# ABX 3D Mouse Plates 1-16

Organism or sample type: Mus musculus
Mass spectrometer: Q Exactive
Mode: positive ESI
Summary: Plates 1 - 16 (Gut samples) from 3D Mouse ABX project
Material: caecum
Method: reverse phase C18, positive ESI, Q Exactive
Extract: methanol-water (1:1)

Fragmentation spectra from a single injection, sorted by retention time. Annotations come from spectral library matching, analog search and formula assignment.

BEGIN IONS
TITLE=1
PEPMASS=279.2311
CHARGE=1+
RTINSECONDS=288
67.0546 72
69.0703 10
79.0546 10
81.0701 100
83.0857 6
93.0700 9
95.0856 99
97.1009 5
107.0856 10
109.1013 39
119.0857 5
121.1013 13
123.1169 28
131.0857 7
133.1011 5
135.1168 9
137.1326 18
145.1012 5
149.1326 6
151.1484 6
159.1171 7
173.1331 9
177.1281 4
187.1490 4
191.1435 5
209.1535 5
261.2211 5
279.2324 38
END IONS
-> Peaks explained: 137.1326 C10H17+, 123.1169 C9H15+, 109.1013 C8H13+, 95.0856 C7H11+, 81.0701 C6H9+, 67.0546 C5H7+. Composition C18H31O2+; not identified further. Likely class: Fatty Acyls.

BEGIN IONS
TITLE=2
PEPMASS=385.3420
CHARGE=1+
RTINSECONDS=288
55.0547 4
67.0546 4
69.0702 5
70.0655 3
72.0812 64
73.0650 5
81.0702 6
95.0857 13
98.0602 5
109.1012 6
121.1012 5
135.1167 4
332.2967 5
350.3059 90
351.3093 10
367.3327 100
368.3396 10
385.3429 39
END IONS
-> Main product ions: 367.3327 C22H43N2O2+, 350.3059 C22H40NO2+, 95.0857 C7H11+, 72.0812 C4H10N+. Ion C22H45N2O3+, likely [M+H]+ of C22H44N2O3; structure open.

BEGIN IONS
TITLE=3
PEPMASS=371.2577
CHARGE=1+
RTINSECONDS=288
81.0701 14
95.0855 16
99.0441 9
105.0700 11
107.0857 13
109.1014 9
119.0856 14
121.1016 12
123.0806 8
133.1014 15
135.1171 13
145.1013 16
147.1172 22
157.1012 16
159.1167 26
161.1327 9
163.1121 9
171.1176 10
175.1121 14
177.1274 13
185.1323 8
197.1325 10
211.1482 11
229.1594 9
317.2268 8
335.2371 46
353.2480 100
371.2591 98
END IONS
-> Peaks explained: 353.2480 C24H33O2+, 335.2371 C24H31O+, 159.1167 C12H15+. Composition C24H35O3+; not identified further. Likely class: Steroids and steroid derivatives.

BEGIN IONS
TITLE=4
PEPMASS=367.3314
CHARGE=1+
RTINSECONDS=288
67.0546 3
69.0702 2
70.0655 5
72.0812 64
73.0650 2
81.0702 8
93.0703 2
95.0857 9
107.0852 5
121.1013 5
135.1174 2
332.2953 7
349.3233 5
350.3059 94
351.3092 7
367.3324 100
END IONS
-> Assigned ions: 350.3059 C22H40NO2+, 95.0857 C7H11+, 81.0702 C6H9+, 72.0812 C4H10N+. Composition C22H43N2O2+; not identified further. May be an in-source fragment of 2.

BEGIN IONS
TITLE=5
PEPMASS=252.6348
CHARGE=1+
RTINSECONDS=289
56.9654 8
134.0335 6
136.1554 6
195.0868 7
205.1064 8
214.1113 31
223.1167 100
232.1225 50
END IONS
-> No confident match or formula.

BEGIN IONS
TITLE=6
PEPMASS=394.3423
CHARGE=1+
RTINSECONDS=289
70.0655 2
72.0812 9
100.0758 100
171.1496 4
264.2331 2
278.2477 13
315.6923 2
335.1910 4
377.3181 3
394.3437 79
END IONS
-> Peaks explained: 278.2477 C18H32NO+, 100.0758 C5H10NO+. Ion C23H44N3O2+, likely [M+H]+ of C23H43N3O2; structure open.
Ranked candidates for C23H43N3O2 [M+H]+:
  CCCCCC=CCC=CCCCC(=O)NCCCCNCCCNC(C)=O (in silico), p=0.15
  none of these, p=0.85

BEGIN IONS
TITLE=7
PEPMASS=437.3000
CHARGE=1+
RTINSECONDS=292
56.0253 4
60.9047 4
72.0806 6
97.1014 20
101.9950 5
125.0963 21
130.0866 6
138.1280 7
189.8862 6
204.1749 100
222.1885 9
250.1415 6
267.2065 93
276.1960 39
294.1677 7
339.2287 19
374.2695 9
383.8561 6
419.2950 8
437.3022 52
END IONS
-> Main product ions: 339.2287 C18H31N2O4+, 276.1960 C17H26NO2+, 267.2065 C15H27N2O2+, 204.1749 C14H22N+, 125.0963 C8H13O+, 97.1014 C7H13+. Composition C24H41N2O5+; not identified further.

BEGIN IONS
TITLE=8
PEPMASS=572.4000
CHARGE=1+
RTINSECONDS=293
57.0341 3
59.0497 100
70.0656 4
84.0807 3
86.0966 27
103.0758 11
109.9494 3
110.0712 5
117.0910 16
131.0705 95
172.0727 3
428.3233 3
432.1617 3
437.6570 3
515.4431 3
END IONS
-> Fragments: 131.0705 C6H11O3+, 59.0497 C3H7O+. Composition C27H58NO11+; not identified further.

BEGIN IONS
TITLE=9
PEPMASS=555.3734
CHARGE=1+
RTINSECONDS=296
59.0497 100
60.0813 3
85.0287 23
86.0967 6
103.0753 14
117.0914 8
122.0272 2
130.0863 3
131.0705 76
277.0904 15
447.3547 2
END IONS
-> Main product ions: 131.0705 C6H11O3+, 103.0753 C5H11O2+, 85.0287 C4H5O2+, 59.0497 C3H7O+. Composition C27H55O11+; not identified further.

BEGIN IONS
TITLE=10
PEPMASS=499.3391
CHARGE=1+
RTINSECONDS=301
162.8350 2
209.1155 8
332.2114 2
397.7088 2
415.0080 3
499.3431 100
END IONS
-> No annotation.

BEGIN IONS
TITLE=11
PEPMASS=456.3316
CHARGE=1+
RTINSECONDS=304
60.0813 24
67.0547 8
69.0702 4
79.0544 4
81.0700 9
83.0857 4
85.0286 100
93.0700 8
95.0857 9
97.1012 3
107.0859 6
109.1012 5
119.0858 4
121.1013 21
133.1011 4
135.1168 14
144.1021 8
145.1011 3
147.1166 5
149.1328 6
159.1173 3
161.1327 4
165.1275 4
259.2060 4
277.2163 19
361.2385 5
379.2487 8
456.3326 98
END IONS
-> Peaks explained: 121.1013 C9H13+, 85.0286 C4H5O2+, 60.0813 C3H10N+. [M+H]+ of CAR 18:2;O2, C25H45NO6 (rule-based lipid annotation).

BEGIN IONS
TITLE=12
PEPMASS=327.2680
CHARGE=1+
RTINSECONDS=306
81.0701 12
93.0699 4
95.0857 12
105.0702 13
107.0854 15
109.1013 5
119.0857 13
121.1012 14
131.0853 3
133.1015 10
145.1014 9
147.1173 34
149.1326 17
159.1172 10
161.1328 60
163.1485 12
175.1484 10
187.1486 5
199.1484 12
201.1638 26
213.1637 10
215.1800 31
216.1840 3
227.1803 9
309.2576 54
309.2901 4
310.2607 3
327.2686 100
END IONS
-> Peaks explained: 309.2576 C23H33+, 215.1800 C16H23+, 201.1638 C15H21+, 161.1328 C12H17+, 149.1326 C11H17+, 147.1173 C11H15+. Composition C23H35O+; not identified further. Likely class: Steroids and steroid derivatives.
Ranked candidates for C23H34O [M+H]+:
  C=C1C=CCC23CCC4C(CCC5CC(O)CCC54C)C2CCC13, p=0.07
  C#CC(C)C1CCC2C3CC=C4CC(O)CCC4(C)C3CCC12C, p=0.06
  CC1CC(O)CC2CCC3=C4CCC5CCCCC5C4=CCC3C12, p=0.03
  none of these, p=0.84

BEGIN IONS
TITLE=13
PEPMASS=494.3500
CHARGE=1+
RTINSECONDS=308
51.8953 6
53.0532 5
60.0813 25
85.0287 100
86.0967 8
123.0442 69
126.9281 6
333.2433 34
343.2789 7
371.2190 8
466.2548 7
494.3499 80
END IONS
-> Fragments: 333.2433 C21H33O3+, 123.0442 C7H7O2+, 85.0287 C4H5O2+, 60.0813 C3H10N+. CAR 21:4;O2, C28H47NO6, [M+H]+; acylcarnitine by its class-specific fragments.

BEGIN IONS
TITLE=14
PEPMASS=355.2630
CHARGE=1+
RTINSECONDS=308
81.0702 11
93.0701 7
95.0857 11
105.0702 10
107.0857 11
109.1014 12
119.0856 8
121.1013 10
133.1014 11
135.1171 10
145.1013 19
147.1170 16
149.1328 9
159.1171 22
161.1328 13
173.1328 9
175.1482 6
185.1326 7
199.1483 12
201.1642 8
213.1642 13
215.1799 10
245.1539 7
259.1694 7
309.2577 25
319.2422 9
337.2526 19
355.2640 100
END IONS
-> Neutral losses: CH2O2 (formic acid (or H2O + CO)) to 309.2577. Putatively 12-Ketolithocholic acid (C24H38O4, [M+H-2H2O]+): CC(CCC(=O)O)C1CCC2C3CCC4CC(O)CCC4(C)C3CC(=O)C12C Alternative with the same formula: CC(C=CC(=O)O)C1CCC2C3CCC4CC(O)CCC4(C)C3CC(O)C12C. (Lipids and lipid-like molecules > Steroids and steroid derivatives)

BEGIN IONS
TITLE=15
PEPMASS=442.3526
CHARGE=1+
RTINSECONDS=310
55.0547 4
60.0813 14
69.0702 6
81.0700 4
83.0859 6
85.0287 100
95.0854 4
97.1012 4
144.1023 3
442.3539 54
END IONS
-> Fragments: 85.0287 C4H5O2+, 60.0813 C3H10N+. Lipid: CAR 18:1;O (C25H47NO5, [M+H]+).

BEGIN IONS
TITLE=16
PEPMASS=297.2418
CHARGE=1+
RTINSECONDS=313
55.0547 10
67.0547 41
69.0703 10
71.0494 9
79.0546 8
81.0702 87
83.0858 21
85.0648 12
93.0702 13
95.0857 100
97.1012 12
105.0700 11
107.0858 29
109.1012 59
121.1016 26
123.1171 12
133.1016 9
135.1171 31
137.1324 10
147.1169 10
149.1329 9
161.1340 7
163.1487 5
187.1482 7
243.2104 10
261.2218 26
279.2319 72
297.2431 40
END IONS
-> Peaks explained: 279.2319 C18H31O2+, 109.1012 C8H13+, 95.0857 C7H11+, 81.0702 C6H9+. Composition C18H33O3+; not identified further.

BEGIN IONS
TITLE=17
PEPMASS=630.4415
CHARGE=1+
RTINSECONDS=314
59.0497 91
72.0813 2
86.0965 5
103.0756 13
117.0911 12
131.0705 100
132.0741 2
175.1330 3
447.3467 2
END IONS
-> Ion C30H64NO12+, likely [M+NH4]+ of C30H60O12; structure open.
Ranked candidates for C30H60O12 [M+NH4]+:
  CC(O)COC(C)COC(C)COC(C)COC(C)COC(C)COC(C)COC(C)COC(C)COC(C)C(=O)O (in silico), p=0.11
  CC(O)COC(C)COC(C)COC(C)COC(C)COC(C)COC(C)COC(C)COC(C)COCCC(=O)O, p=0.04
  none of these, p=0.85

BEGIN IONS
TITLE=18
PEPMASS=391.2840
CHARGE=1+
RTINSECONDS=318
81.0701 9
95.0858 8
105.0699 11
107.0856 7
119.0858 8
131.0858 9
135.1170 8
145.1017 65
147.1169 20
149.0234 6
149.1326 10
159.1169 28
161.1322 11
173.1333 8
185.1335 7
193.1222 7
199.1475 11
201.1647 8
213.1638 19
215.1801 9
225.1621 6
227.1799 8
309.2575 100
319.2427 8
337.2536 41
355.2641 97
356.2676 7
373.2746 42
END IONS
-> Neutral losses: H2O (water) to 373.2746, H4O2 (two waters) to 355.2641. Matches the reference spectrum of 12-Ketolithocholic acid. Formula C24H38O4, ion [M+H]+, structure CC(CCC(=O)O)C1CCC2C3CCC4CC(O)CCC4(C)C3CC(=O)C12C. Regioisomers cannot be ruled out by MS2.

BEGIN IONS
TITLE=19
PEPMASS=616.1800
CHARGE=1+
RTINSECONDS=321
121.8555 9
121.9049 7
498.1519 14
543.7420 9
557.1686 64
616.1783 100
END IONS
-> No annotation.

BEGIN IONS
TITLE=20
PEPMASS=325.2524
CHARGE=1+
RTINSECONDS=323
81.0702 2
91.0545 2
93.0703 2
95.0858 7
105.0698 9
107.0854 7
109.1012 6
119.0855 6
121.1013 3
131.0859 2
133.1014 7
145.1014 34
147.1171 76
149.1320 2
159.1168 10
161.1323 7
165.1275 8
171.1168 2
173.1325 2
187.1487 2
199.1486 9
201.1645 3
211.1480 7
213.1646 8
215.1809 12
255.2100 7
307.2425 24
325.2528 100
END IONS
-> Peaks explained: 307.2425 C23H31+, 199.1486 C15H19+, 159.1168 C12H15+, 147.1171 C11H15+, 145.1014 C11H13+, 105.0698 C8H9+. Composition C23H33O+; not identified further.

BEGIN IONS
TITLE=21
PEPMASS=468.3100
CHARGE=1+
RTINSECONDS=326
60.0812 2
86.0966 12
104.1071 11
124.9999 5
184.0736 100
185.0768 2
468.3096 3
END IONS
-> Fragments: 184.0736 C5H15NO4P+, 124.9999 C2H6O4P+, 104.1071 C5H14NO+, 86.0966 C5H12N+. Level 3: LPC 14:0 | C22H46NO7P | [M+H]+. Branching and the place of the chain on the backbone are not determined.

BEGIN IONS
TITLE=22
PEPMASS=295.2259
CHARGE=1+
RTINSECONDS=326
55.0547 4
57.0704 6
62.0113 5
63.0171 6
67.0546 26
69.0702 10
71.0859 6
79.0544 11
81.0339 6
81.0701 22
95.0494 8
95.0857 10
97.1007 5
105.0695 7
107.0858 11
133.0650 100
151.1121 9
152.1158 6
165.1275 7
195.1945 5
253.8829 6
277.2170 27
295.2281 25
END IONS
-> Main product ions: 277.2170 C18H29O2+, 133.0650 C9H9O+. Composition C18H31O3+; not identified further.
